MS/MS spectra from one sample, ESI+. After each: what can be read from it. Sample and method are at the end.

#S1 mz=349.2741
349.2736 986 C22H37O3+ (precursor)
331.2630 68 C22H35O2+
293.2111 62 C18H29O3+
179.1432 999 C12H19O+
165.1271 31
151.1119 131 C10H15O+
133.1014 32
123.0805 136 C8H11O+
119.0853 34
109.0647 62 C7H9O+
95.0853 61 C7H11+
93.0697 28
81.0700 40 C6H9+
71.0858 42 C5H11+
Best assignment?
Composition C22H37O3+; not identified further. Confidence 1.00. Retention 421 s.

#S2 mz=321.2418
321.2415 999 C20H33O3+ (precursor)
289.2163 402 C19H29O2+
261.2209 86 C18H29O+
177.1273 86 C12H17O+
165.1276 819 C11H17O+
151.1118 84 C10H15O+
137.0961 106 C9H13O+
119.0853 79 C9H11+
109.0650 145 C7H9O+
99.0806 76 C6H11O+
95.0855 96 C7H11+
93.0703 72 C7H9+
81.0701 134 C6H9+
71.0858 105 C5H11+
What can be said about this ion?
Composition C20H33O3+; not identified further. Confidence 0.92. Retention 428 s.
Candidates, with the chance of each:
  27% methyl (E)-9-(3-methyl-5-pentylfuran-2-yl)non-8-enoate, CCCCCc1cc(C)c(C=CCCCCCCC(=O)OC)o1 as [M+H]+
  6% methyl 9-hydroxy-9-(3-methyl-5-pentylfuran-2-yl)nonanoate, CCCCCc1cc(C)c(C(O)CCCCCCCC(=O)OC)o1 as [M+H-H2O]+
  67% something else

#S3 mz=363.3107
195.1223 131 C8H19O5+
177.1121 61
158.9644 41
151.0968 55 C6H15O4+
133.0858 306
107.0704 82 C4H11O3+
90.9767 102
89.0598 999
85.1013 183 C6H13+
83.0857 31 C6H11+
73.0650 32 C4H9O+
71.0859 294 C5H11+
69.0704 29 C5H9+
57.0704 385 C4H9+
Which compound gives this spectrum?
Tentative: 3,6,9,12-Tetraoxatetracosan-1-ol (C20H42O5, [M+H]+), CCCCCCCCCCCCOCCOCCOCCOCCO, or a close isomer. Branching and double-bond position are not determined by this spectrum. Retention 429 s.

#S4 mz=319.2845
163.1117 51
151.0967 270 C6H15O4+
149.0960 81
135.0812 62
133.0862 179
119.0860 51
107.0712 45 C4H11O3+
93.0703 43
89.0599 999
85.1013 155 C6H13+
81.0699 55
71.0858 270 C5H11+
57.0704 342 C4H9+
50.9298 36
What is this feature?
C18H38O4, seen as [M+H]+. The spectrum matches Triethylene Glycol Monododecyl Ether, CCCCCCCCCCCCOCCOCCOCCO (MSI level 2). The spectrum does not place double bonds or branches. Retention 432 s.

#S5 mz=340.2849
340.2851 999 C20H38NO3+ (precursor)
298.2744 318 C18H36NO2+
280.2636 116 C18H34NO+
263.2371 64 C18H31O+
114.1280 103 C7H16N+
109.1017 62 C8H13+
97.1012 106 C7H13+
95.0856 109 C7H11+
83.0857 123 C6H11+
81.0703 56 C6H9+
69.0702 190 C5H9+
60.0450 271 C2H6NO+
57.0703 44 C4H9+
55.0548 64 C4H7+
Which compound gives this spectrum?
C20H38NO3+; most likely C20H37NO3 as [M+H]+. No structure assigned. Confidence 0.76. Retention 433 s.

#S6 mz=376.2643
376.2639 818 C26H34NO+ (precursor)
249.1645 128 C19H21+
230.1550 88 C15H20NO+
185.1326 369 C14H17+
171.1170 107 C13H15+
159.1169 479 C12H15+
157.1014 134 C12H13+
145.1013 195 C11H13+
133.1017 75 C10H13+
131.0858 125 C10H11+
119.0857 499 C9H11+
117.0698 118 C9H9+
98.0601 297 C5H8NO+
86.0602 999 C4H8NO+
Identity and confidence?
Tentative composition C26H34NO+. Confidence 0.58. Retention 437 s.

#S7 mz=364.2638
364.2630 474 C25H34NO+ (precursor)
340.9978 23
271.9448 20
247.3054 29
173.8880 22
173.1329 157 C13H17+
159.1169 267 C12H15+
145.1013 42 C11H13+
119.0857 274 C9H11+
98.0602 40
86.0602 999 C4H8NO+
Identity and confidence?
Composition C25H34NO+; not identified further. Confidence 0.96. Retention 440 s.

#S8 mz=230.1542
148.0867 27
145.1013 999 C11H13+
124.0867 25
119.0857 207 C9H11+
117.0700 136 C9H9+
98.0602 68 C5H8NO+
86.0602 634 C4H8NO+
Identity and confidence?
Composition C15H20NO+; not identified further. Confidence 0.99. Retention 442 s.

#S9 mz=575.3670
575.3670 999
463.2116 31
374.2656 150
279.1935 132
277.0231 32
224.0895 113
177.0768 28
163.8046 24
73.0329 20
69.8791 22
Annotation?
No annotation. Retention 445 s.

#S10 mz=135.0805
135.0805 554 C9H11O+ (precursor)
107.0856 109 C8H11+
107.0492 999 C7H7O+
105.0448 75
95.0492 523 C6H7O+
93.0700 67 C7H9+
91.0543 40 C7H7+
79.0545 46 C6H7+
77.0390 25
67.0547 21
53.0392 60 C4H5+
Best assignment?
Composition C9H11O+; not identified further. Confidence 1.00. Retention 447 s.

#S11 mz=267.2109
267.2110 999 C20H27+ (precursor)
211.1497 66
199.1483 51 C15H19+
197.1329 61 C15H17+
185.1333 98 C14H17+
183.1172 136 C14H15+
177.9641 42
171.1174 78 C13H15+
169.1014 124 C13H13+
157.1012 120 C12H13+
141.0707 70 C11H9+
131.0854 50 C10H11+
95.0859 75 C7H11+
55.0553 38
What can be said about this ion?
Composition C20H27+; not identified further. Confidence 1.00. Retention 448 s.

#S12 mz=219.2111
219.2110 999 C16H27+ (precursor)
163.1484 229 C12H19+
149.1327 431 C11H17+
135.1169 622 C10H15+
123.1169 120 C9H15+
121.1013 485 C9H13+
109.1013 180 C8H13+
107.0856 325 C8H11+
95.0856 327 C7H11+
93.0700 282 C7H9+
81.0702 241 C6H9+
79.0546 120 C6H7+
69.0703 109 C5H9+
67.0546 137 C5H7+
Identity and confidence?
Composition C16H27+; not identified further. Confidence 1.00. Retention 464 s.

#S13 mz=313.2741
313.2740 999 C19H37O3+ (precursor)
257.2475 56 C16H33O2+
123.1172 92 C9H15+
109.1013 120 C8H13+
97.1013 93 C7H13+
95.0855 258 C7H11+
85.1012 258 C6H13+
83.0858 135 C6H11+
81.0701 186 C6H9+
71.0860 394 C5H11+
69.0704 67 C5H9+
67.0547 100 C5H7+
57.0705 456 C4H9+
57.0340 190 C3H5O+
What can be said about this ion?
Composition C19H37O3+; not identified further. Confidence 1.00. Retention 467 s.

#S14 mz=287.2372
287.2374 999 C20H31O+ (precursor)
269.2271 454 C20H29+
243.2116 98 C18H27+
185.1331 85 C14H17+
175.1117 89 C12H15O+
161.0964 128 C11H13O+
157.1013 173 C12H13+
147.1166 94 C11H15+
131.0859 250 C10H11+
117.0699 118 C9H9+
105.0703 264 C8H9+
85.1013 88 C6H13+
71.0858 135 C5H11+
57.0705 79 C4H9+
What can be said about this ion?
Composition C20H31O+; not identified further. Confidence 1.00. Retention 471 s.

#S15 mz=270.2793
270.2794 999 C17H36NO+ (precursor)
192.0856 37
158.1539 362 C9H20NO+
83.0856 45 C6H11+
77.0384 34
71.0859 215 C5H11+
57.0704 216 C4H9+
What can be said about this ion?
C17H36NO+; most likely C17H35NO as [M+H]+. No structure assigned. Confidence 0.97. Retention 473 s.
Candidates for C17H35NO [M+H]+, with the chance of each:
  28% N,N-bis(2-ethylhexyl)formamide, CCCCC(CC)CN(C=O)CC(CC)CCCC
  6% N,N-dioctylformamide, CCCCCCCCN(C=O)CCCCCCCC
  4% N-octylnonanamide, CCCCCCCCNC(=O)CCCCCCCC
  62% something else

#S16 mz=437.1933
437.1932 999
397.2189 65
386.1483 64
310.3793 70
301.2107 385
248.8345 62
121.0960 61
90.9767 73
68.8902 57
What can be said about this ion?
No annotation. Retention 496 s.

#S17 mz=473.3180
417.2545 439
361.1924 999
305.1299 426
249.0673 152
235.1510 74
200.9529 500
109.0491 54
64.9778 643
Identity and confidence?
No confident match or formula. Retention 547 s.

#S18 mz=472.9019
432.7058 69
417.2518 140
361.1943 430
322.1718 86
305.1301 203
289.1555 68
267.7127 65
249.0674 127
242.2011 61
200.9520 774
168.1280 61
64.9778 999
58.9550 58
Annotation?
Not annotated. Retention 547 s.

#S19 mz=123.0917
123.0917 999 C7H11N2+ (precursor)
90.9477 11
82.0653 22 C5H8N+
72.9375 14
67.0546 5 C5H7+
Annotation?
Composition C7H11N2+; not identified further. Confidence 1.00. Retention 707 s.

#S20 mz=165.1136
165.1137 758 C8H13N4+ (precursor)
148.0870 999 C8H10N3+
124.0870 463 C6H10N3+
107.0605 885 C6H7N2+
83.0606 437 C4H7N2+
66.0342 54 C4H4N+
59.0609 73 C2H7N2+
Best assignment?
Composition C8H13N4+; not identified further. Confidence 1.00. Retention 709 s.

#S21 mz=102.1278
102.1279 999 C6H16N+ (precursor)
74.0968 115 C4H12N+
74.0603 6
72.0811 19 C4H10N+
60.0813 151 C3H10N+
60.0643 33
60.0580 10
60.0447 6
59.0609 34
58.0657 38 C3H8N+
57.0704 32 C4H9+
Best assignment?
Composition C6H16N+; not identified further. Confidence 1.00. Retention 710 s.

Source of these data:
Source given for the study: environmental samples
Acquired on: Q Exactive
Preparation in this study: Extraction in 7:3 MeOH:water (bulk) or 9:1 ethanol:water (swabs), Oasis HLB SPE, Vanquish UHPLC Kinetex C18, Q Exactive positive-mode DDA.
Study design: Environmental samples from many habitats (soil, sediment, water, plants, animals) contributed to the Earth Microbiome Project were profiled by untargeted LC-MS/MS. The design is a cross-habitat survey without a single intervention; blanks and QC mixes are included.
Method: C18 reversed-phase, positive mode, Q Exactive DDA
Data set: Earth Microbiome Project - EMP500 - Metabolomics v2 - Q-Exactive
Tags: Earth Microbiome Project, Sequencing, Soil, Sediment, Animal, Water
